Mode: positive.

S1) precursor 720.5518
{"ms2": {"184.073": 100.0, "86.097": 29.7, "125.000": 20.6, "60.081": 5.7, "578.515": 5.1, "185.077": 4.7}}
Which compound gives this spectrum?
Assigned ions: 184.073 C5H15NO4P+, 125.000 C2H6O4P+, 86.097 C5H12N+. Fragments are those of a phosphatidylcholine. Mass fits PC 31:0, C39H78NO8P, as [M+H]+. Sum composition; the individual chains are not resolved. Eluted at 4.0 min.

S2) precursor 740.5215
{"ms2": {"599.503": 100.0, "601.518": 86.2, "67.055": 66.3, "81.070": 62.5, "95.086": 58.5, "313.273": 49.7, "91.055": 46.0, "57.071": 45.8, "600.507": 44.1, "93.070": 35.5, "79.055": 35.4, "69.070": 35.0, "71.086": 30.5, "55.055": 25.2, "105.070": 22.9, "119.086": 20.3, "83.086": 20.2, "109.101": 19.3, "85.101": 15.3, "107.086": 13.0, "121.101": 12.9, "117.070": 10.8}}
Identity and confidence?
Fragments: 601.518 C39H69O4+, 599.503 C39H67O4+, 81.070 C6H9+, 67.055 C5H7+. PE 36:4, C41H74NO8P, [M+H]+; phosphatidylethanolamine by its class-specific fragments. Sum composition; the individual chains are not resolved. Eluted at 4.0 min.

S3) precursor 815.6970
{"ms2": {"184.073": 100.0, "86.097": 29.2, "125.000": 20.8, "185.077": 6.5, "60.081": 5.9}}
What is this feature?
Assigned ions: 184.073 C5H15NO4P+, 86.097 C5H12N+. Lipid: SM 42:1;O2 (C47H95N2O6P, [M+H]+). Sum composition; the individual chains are not resolved. Eluted at 4.0 min.

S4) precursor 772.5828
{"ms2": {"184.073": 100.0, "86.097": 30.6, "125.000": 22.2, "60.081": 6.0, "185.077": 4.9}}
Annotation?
Fragment formulas: 184.073 C5H15NO4P+, 125.000 C2H6O4P+, 86.097 C5H12N+, 60.081 C3H10N+. The ion is C43H83NO8P+. Confidence 0.99. Eluted at 4.0 min.

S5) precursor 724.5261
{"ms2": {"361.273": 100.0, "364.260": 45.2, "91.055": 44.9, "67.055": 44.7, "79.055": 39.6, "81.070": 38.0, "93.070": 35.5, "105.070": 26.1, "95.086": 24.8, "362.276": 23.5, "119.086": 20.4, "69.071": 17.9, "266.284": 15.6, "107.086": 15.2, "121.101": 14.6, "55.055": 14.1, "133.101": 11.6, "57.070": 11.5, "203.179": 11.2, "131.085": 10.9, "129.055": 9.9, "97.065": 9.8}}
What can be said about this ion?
Fragment formulas: 364.260 C18H39NO4P+, 361.273 C23H37O3+, 91.055 C7H7+, 67.055 C5H7+. The ion is C41H75NO7P+. Confidence 1.00. Eluted at 4.1 min.

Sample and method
Organism or sample type: Mus musculus
MS platform: Q Exactive Plus
Time: 17 days after infection
Material: liver
Health: acute Chagas disease
Strain: C3H/HeJ
Treatment: infected, benznidazole
Method: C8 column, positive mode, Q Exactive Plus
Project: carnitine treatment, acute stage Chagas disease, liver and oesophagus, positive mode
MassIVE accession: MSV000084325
